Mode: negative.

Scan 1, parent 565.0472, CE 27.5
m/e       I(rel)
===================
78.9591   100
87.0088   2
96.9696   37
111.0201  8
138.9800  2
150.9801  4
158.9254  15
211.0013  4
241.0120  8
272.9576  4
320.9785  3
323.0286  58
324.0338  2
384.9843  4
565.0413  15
Putatively Uridine diphosphate glucose (C15H24N2O17P2, [M-H]-): O(CC1OC(n2ccc(=O)[nH]c2=O)C(O)C1O)P(=O)(O)OP(=O)(O)OC1OC(CO)C(O)C(O)C1O Regioisomers cannot be ruled out by MS2.
Assigned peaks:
- 384.9843 C9H11N2O11P2-
- 323.0286 C9H12N2O9P-
- 320.9785 C6H11O11P2-
- 272.9576 C5H7O9P2-
- 241.0120 C6H10O8P-
- 211.0013 C5H8O7P-
- 150.9801 C3H4O5P-
- 138.9800 C2H4O5P-
- 111.0201 C4H3N2O2-
- 96.9696 H2O4P-
- 78.9591 O3P-

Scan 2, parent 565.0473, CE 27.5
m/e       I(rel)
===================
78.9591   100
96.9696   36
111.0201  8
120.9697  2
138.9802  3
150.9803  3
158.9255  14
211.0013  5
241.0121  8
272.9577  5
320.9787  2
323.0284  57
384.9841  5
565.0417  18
C15H24N2O17P2, seen as [M-H]-. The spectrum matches Uridine diphosphate glucose, C(OP(=O)(O)OP(=O)(O)OC1OC(CO)C(O)C(O)C1O)C1OC(n2ccc(=O)[nH]c2=O)C(O)C1O (MSI level 2). Stereochemistry is not determined.
Assigned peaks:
- 384.9841 C9H11N2O11P2-
- 323.0284 C9H12N2O9P-
- 320.9787 C6H11O11P2-
- 241.0121 C6H10O8P-
- 211.0013 C5H8O7P-
- 150.9803 C3H4O5P-
- 138.9802 C2H4O5P-
- 120.9697 C2H2O4P-
- 111.0201 C4H3N2O2-
- 96.9696 H2O4P-
- 78.9591 O3P-

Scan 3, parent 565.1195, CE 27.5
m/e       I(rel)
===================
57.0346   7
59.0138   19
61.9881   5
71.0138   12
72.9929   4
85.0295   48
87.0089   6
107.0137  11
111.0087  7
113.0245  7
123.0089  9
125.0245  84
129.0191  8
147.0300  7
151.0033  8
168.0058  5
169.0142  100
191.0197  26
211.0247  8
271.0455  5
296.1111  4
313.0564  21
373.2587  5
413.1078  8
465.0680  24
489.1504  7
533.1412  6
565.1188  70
Likely formula C25H26O15 ([M-H]-, ion C25H25O15-).
Assigned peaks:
- 565.1188 precursor
- 465.0680 C20H17O13-
- 313.0564 C13H13O9-
- 271.0455 C11H11O8-
- 211.0247 C9H7O6-
- 191.0197 C6H7O7-
- 169.0142 C7H5O5-
- 147.0300 C5H7O5-
- 129.0191 C5H5O4-
- 125.0245 C6H5O3-
- 113.0245 C5H5O3-
- 111.0087 C5H3O3-
- 87.0089 C3H3O3-
- 85.0295 C4H5O2-
- 72.9929 C2HO3-
- 71.0138 C3H3O2-
- 59.0138 C2H3O2-
- 57.0346 C3H5O-

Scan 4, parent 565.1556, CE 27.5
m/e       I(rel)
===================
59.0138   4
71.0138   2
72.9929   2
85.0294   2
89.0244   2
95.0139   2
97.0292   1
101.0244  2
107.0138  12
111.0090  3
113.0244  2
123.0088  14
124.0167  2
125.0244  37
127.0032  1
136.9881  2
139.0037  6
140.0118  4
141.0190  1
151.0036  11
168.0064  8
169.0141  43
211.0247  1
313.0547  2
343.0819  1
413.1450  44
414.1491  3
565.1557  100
Ion formula C26H29O14-; adduct and structure open.
Assigned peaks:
- 565.1557 precursor
- 413.1450 C19H25O10-
- 169.0141 C7H5O5-
- 168.0064 C7H4O5-•
- 125.0244 C6H5O3-
- 113.0244 C5H5O3-
- 111.0090 C5H3O3-
- 101.0244 C4H5O3-
- 95.0139 C5H3O2-
- 71.0138 C3H3O2-
- 59.0138 C2H3O2-

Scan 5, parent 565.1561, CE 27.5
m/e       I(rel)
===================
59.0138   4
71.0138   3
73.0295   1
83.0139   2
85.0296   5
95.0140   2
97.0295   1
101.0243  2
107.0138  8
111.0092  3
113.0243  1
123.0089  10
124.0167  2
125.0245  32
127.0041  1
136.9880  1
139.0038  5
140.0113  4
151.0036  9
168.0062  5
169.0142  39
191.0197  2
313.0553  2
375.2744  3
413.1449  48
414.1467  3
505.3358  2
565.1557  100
Likely formula C26H30O14 ([M-H]-, ion C26H29O14-).
Assigned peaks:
- 565.1557 precursor
- 413.1449 C19H25O10-
- 191.0197 C6H7O7-
- 169.0142 C7H5O5-
- 168.0062 C7H4O5-•
- 125.0245 C6H5O3-
- 111.0092 C5H3O3-
- 101.0243 C4H5O3-
- 85.0296 C4H5O2-
- 71.0138 C3H3O2-
- 59.0138 C2H3O2-

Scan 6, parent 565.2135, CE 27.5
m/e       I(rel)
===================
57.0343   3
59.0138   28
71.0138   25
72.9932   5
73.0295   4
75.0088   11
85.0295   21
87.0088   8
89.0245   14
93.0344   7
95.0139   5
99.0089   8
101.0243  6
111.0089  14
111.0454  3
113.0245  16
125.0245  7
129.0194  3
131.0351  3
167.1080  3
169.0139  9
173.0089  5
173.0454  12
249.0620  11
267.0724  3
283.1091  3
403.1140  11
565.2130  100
Ion formula C24H37O15-; adduct and structure open.
Assigned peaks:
- 565.2130 precursor
- 267.0724 C9H15O9-
- 249.0620 C9H13O8-
- 173.0454 C7H9O5-
- 173.0089 C6H5O6-
- 169.0139 C7H5O5-
- 167.1080 C10H15O2-
- 131.0351 C5H7O4-
- 129.0194 C5H5O4-
- 125.0245 C6H5O3-
- 113.0245 C5H5O3-
- 111.0454 C6H7O2-
- 111.0089 C5H3O3-
- 101.0243 C4H5O3-
- 99.0089 C4H3O3-
- 95.0139 C5H3O2-
- 93.0344 C6H5O-
- 89.0245 C3H5O3-
- 87.0088 C3H3O3-
- 85.0295 C4H5O2-
- 75.0088 C2H3O3-
- 73.0295 C3H5O2-
- 72.9932 C2HO3-
- 71.0138 C3H3O2-
- 59.0138 C2H3O2-
- 57.0343 C3H5O-

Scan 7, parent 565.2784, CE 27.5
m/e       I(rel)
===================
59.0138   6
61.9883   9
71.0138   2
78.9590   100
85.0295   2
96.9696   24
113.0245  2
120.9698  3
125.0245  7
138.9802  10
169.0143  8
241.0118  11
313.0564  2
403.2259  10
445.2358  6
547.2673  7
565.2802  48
Likely formula C26H47O11P ([M-H]-, ion C26H46O11P-). Likely class: Prenol lipids.
Assigned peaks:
- 565.2802 precursor
- 547.2673 C26H44O10P- (loss of H2O)
- 445.2358 C22H38O7P-
- 403.2259 C20H36O6P-
- 241.0118 C6H10O8P-
- 169.0143 C7H5O5-
- 138.9802 C2H4O5P-
- 125.0245 C6H5O3-
- 96.9696 H2O4P-
- 78.9590 O3P-
- 59.0138 C2H3O2-

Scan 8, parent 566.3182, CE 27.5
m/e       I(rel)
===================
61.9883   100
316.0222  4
Precursor ion composition C26H48NO12-; no structure assigned.

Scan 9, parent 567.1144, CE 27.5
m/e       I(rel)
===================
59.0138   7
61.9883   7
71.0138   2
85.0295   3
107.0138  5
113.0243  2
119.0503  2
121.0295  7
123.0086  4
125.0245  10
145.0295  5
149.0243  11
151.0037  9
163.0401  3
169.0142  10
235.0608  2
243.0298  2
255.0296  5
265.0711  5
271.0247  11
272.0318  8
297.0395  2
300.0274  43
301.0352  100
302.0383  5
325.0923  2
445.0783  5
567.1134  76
Likely formula C28H24O13 ([M-H]-, ion C28H23O13-).
Assigned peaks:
- 567.1134 precursor
- 445.0783 C21H17O11-
- 301.0352 C15H9O7-
- 300.0274 C15H8O7-•
- 265.0711 C13H13O6-
- 169.0142 C7H5O5-
- 149.0243 C8H5O3-
- 145.0295 C9H5O2-
- 125.0245 C6H5O3-
- 121.0295 C7H5O2-
- 59.0138 C2H3O2-

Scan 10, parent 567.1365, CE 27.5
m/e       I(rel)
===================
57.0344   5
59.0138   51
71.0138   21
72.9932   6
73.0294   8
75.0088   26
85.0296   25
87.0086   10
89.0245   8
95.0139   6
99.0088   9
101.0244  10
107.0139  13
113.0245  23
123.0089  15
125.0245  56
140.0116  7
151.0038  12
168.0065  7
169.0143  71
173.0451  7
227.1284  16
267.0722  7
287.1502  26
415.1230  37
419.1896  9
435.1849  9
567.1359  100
Likely formula C25H28O15 ([M-H]-, ion C25H27O15-).
Assigned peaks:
- 567.1359 precursor
- 267.0722 C9H15O9-
- 227.1284 C12H19O4-
- 173.0451 C7H9O5-
- 169.0143 C7H5O5-
- 125.0245 C6H5O3-
- 113.0245 C5H5O3-
- 101.0244 C4H5O3-
- 99.0088 C4H3O3-
- 95.0139 C5H3O2-
- 89.0245 C3H5O3-
- 87.0086 C3H3O3-
- 85.0296 C4H5O2-
- 75.0088 C2H3O3-
- 73.0294 C3H5O2-
- 72.9932 C2HO3-
- 71.0138 C3H3O2-
- 59.0138 C2H3O2-
- 57.0344 C3H5O-

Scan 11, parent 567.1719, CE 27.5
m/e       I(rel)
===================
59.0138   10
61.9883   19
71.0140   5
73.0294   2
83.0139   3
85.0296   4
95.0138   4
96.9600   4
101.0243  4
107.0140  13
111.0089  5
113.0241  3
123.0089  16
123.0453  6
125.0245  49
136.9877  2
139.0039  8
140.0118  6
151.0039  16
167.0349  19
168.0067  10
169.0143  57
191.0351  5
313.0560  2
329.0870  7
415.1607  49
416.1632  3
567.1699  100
Ion formula C26H31O14-; adduct and structure open.
Assigned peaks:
- 567.1699 precursor
- 415.1607 C19H27O10-
- 313.0560 C13H13O9-
- 191.0351 C10H7O4-
- 169.0143 C7H5O5-
- 168.0067 C7H4O5-•
- 167.0349 C8H7O4-
- 140.0118 C6H4O4-•
- 125.0245 C6H5O3-
- 123.0453 C7H7O2-
- 113.0241 C5H5O3-
- 111.0089 C5H3O3-
- 101.0243 C4H5O3-
- 95.0138 C5H3O2-
- 85.0296 C4H5O2-
- 83.0139 C4H3O2-
- 73.0294 C3H5O2-
- 71.0140 C3H3O2-
- 59.0138 C2H3O2-

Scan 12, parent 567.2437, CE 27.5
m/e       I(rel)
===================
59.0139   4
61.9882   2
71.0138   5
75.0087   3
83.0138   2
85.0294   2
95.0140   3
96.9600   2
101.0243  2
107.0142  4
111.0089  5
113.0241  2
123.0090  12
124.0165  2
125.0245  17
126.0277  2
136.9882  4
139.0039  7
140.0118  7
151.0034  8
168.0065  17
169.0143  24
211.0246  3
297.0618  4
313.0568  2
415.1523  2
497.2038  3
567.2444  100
Ion formula C28H39O12-; adduct and structure open.
Assigned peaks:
- 567.2444 precursor
- 497.2038 C24H33O11- (loss of C4H6O)
- 313.0568 C13H13O9-
- 297.0618 C13H13O8-
- 211.0246 C9H7O6-
- 169.0143 C7H5O5-
- 168.0065 C7H4O5-•
- 140.0118 C6H4O4-•
- 125.0245 C6H5O3-
- 113.0241 C5H5O3-
- 111.0089 C5H3O3-
- 101.0243 C4H5O3-
- 95.0140 C5H3O2-
- 85.0294 C4H5O2-
- 83.0138 C4H3O2-
- 75.0087 C2H3O3-
- 71.0138 C3H3O2-
- 59.0139 C2H3O2-

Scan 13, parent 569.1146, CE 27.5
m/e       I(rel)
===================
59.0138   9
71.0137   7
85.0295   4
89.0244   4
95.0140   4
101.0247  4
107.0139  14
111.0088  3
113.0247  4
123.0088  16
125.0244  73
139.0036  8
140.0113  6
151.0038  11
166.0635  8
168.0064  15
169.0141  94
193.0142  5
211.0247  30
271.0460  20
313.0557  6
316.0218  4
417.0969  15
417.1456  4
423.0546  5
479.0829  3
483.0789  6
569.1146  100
Likely formula C24H26O16 ([M-H]-, ion C24H25O16-).
Assigned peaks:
- 569.1146 precursor
- 483.0789 C20H19O14- (loss of C4H6O2)
- 271.0460 C11H11O8-
- 211.0247 C9H7O6-
- 193.0142 C9H5O5-
- 169.0141 C7H5O5-
- 168.0064 C7H4O5-•
- 125.0244 C6H5O3-
- 101.0247 C4H5O3-
- 85.0295 C4H5O2-
- 71.0137 C3H3O2-
- 59.0138 C2H3O2-

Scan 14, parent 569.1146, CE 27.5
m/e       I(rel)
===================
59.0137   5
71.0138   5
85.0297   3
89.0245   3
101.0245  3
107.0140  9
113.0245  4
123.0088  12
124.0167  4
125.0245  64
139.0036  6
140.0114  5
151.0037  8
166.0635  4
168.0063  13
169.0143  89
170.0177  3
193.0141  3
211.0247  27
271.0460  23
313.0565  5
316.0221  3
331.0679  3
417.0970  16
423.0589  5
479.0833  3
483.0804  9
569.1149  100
Likely formula C24H26O16 ([M-H]-, ion C24H25O16-).
Assigned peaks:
- 569.1149 precursor
- 423.0589 C18H15O12-
- 313.0565 C13H13O9-
- 271.0460 C11H11O8-
- 211.0247 C9H7O6-
- 169.0143 C7H5O5-
- 168.0063 C7H4O5-•
- 125.0245 C6H5O3-
- 113.0245 C5H5O3-
- 71.0138 C3H3O2-
- 59.0137 C2H3O2-

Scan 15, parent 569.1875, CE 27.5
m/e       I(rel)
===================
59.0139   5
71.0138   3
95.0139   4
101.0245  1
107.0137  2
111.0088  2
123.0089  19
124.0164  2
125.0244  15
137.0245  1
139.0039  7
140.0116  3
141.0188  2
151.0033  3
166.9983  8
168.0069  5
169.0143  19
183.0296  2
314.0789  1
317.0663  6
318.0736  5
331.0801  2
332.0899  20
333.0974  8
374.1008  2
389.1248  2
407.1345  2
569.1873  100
Likely formula C26H34O14 ([M-H]-, ion C26H33O14-).
Assigned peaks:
- 569.1873 precursor
- 407.1345 C20H23O9-
- 389.1248 C20H21O8-
- 333.0974 C17H17O7-
- 332.0899 C17H16O7-•
- 317.0663 C16H13O7-
- 183.0296 C8H7O5-
- 169.0143 C7H5O5-
- 168.0069 C7H4O5-•
- 141.0188 C6H5O4-
- 140.0116 C6H4O4-•
- 137.0245 C7H5O3-
- 125.0244 C6H5O3-
- 124.0164 C6H4O3-•
- 111.0088 C5H3O3-
- 101.0245 C4H5O3-
- 95.0139 C5H3O2-
- 71.0138 C3H3O2-
- 59.0139 C2H3O2-

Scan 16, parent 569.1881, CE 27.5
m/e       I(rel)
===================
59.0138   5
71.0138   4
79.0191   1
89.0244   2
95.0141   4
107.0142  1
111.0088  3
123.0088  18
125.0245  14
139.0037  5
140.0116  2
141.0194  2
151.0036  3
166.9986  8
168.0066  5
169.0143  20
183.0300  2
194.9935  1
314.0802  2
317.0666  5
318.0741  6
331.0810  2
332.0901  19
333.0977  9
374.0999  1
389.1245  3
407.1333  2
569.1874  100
Likely formula C26H34O14 ([M-H]-, ion C26H33O14-).
Assigned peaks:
- 569.1874 precursor
- 389.1245 C20H21O8-
- 333.0977 C17H17O7-
- 332.0901 C17H16O7-•
- 318.0741 C16H14O7-•
- 317.0666 C16H13O7-
- 183.0300 C8H7O5-
- 169.0143 C7H5O5-
- 168.0066 C7H4O5-•
- 141.0194 C6H5O4-
- 140.0116 C6H4O4-•
- 125.0245 C6H5O3-
- 111.0088 C5H3O3-
- 95.0141 C5H3O2-
- 89.0244 C3H5O3-
- 79.0191 C5H3O-
- 71.0138 C3H3O2-
- 59.0138 C2H3O2-

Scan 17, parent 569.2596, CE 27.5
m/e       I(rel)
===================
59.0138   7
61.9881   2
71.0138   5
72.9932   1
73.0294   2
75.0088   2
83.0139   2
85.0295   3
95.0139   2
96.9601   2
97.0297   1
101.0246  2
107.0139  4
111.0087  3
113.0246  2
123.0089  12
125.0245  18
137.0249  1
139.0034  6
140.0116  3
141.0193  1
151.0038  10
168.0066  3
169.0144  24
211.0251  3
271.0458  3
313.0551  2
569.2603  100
Ion formula C28H41O12-; adduct and structure open.
Assigned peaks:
- 569.2603 precursor
- 271.0458 C11H11O8-
- 211.0251 C9H7O6-
- 169.0144 C7H5O5-
- 168.0066 C7H4O5-•
- 141.0193 C6H5O4-
- 140.0116 C6H4O4-•
- 137.0249 C7H5O3-
- 125.0245 C6H5O3-
- 113.0246 C5H5O3-
- 111.0087 C5H3O3-
- 101.0246 C4H5O3-
- 97.0297 C5H5O2-
- 95.0139 C5H3O2-
- 85.0295 C4H5O2-
- 83.0139 C4H3O2-
- 75.0088 C2H3O3-
- 73.0294 C3H5O2-
- 72.9932 C2HO3-
- 71.0138 C3H3O2-
- 59.0138 C2H3O2-

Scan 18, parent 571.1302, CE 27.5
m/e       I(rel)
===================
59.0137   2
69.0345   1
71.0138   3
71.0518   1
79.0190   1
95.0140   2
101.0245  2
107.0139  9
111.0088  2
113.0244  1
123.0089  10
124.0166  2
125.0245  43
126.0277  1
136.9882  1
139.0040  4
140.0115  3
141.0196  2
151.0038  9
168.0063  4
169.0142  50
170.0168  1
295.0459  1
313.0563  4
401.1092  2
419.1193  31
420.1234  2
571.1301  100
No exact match. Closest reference: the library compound, CCCCC(OC1OC(COC(=O)c2cc(O)c(O)c(O)c2)C(OC(=O)c2cc(O)c(O)c(O)c2)C(O)C1O)C(C)CC(=O)O ([M-H]- 639.1931), shifted by -68.0626 (-C5H8). 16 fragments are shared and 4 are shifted. So [M-H]- of C24H28O16. The scaffold is a hypothesis.
Assigned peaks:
- 571.1301 precursor
- 419.1193 C17H23O12-
- 401.1092 C17H21O11-
- 313.0563 C13H13O9-
- 169.0142 C7H5O5-
- 125.0245 C6H5O3-
- 113.0244 C5H5O3-
- 101.0245 C4H5O3-
- 95.0140 C5H3O2-
- 59.0137 C2H3O2-

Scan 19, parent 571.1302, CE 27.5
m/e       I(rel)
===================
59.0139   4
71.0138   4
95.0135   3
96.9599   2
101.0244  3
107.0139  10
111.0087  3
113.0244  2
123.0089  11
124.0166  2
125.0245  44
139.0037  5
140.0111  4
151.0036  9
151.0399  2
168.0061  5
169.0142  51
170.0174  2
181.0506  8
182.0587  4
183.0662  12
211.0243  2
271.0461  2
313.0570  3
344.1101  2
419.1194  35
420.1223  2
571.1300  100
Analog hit: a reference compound | CCCCC(OC1OC(COC(=O)c2cc(O)c(O)c(O)c2)C(OC(=O)c2cc(O)c(O)c(O)c2)C(O)C1O)C(C)CC(=O)O | [M-H]- | delta -68.0626 | -C5H8. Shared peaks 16, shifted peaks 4. That gives C24H28O16 ([M-H]-). The link is tentative.
Assigned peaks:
- 571.1300 precursor
- 419.1194 C17H23O12-
- 313.0570 C13H13O9-
- 271.0461 C11H11O8-
- 211.0243 C9H7O6-
- 169.0142 C7H5O5-
- 168.0061 C7H4O5-•
- 125.0245 C6H5O3-
- 113.0244 C5H5O3-
- 101.0244 C4H5O3-
- 95.0135 C5H3O2-
- 59.0139 C2H3O2-

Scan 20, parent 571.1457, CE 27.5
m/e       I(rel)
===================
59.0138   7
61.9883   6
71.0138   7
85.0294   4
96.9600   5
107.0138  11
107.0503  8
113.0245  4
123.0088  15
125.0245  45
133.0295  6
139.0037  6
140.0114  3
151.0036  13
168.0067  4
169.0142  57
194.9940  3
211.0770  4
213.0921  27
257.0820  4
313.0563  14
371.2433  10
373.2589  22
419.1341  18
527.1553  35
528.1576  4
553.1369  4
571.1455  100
Ion formula C28H27O13-; adduct and structure open. Likely class: Stilbenes.
Assigned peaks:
- 571.1455 precursor
- 553.1369 C28H25O12- (loss of H2O)
- 527.1553 C27H27O11- (loss of CO2)
- 419.1341 C21H23O9-
- 313.0563 C13H13O9-
- 257.0820 C15H13O4-
- 213.0921 C14H13O2-
- 211.0770 C14H11O2-
- 169.0142 C7H5O5-
- 133.0295 C8H5O2-
- 125.0245 C6H5O3-
- 113.0245 C5H5O3-
- 107.0503 C7H7O-
- 85.0294 C4H5O2-
- 71.0138 C3H3O2-
- 59.0138 C2H3O2-

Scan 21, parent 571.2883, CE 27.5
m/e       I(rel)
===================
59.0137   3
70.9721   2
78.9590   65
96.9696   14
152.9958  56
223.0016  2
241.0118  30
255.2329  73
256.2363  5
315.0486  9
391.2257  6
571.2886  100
Lipid: LPI 16:0 (C25H49O12P, [M-H]-).
Assigned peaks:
- 571.2886 precursor
- 391.2257 C19H36O6P-
- 315.0486 C9H16O10P-
- 255.2329 C16H31O2-
- 241.0118 C6H10O8P-
- 152.9958 C3H6O5P-
- 96.9696 H2O4P-
- 78.9590 O3P-

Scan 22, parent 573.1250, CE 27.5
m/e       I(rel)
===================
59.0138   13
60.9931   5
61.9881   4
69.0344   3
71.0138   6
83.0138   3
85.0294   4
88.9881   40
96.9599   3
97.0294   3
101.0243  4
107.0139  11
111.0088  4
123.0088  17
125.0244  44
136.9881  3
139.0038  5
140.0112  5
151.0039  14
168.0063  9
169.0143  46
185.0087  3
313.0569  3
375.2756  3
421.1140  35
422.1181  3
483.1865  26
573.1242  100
Ion formula C27H25O14-; adduct and structure open.
Assigned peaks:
- 573.1242 precursor
- 421.1140 C20H21O10-
- 313.0569 C13H13O9-
- 185.0087 C7H5O6-
- 169.0143 C7H5O5-
- 168.0063 C7H4O5-•
- 125.0244 C6H5O3-
- 111.0088 C5H3O3-
- 101.0243 C4H5O3-
- 97.0294 C5H5O2-
- 88.9881 C2HO4-
- 85.0294 C4H5O2-
- 83.0138 C4H3O2-
- 71.0138 C3H3O2-
- 69.0344 C4H5O-
- 60.9931 CHO3-
- 59.0138 C2H3O2-

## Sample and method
Source given for the study: Calliandra haematocephala
Instrument: Q Exactive
Study: Reference metabolome of Calliandra haematocephala, several tissues, redundant spectra removed
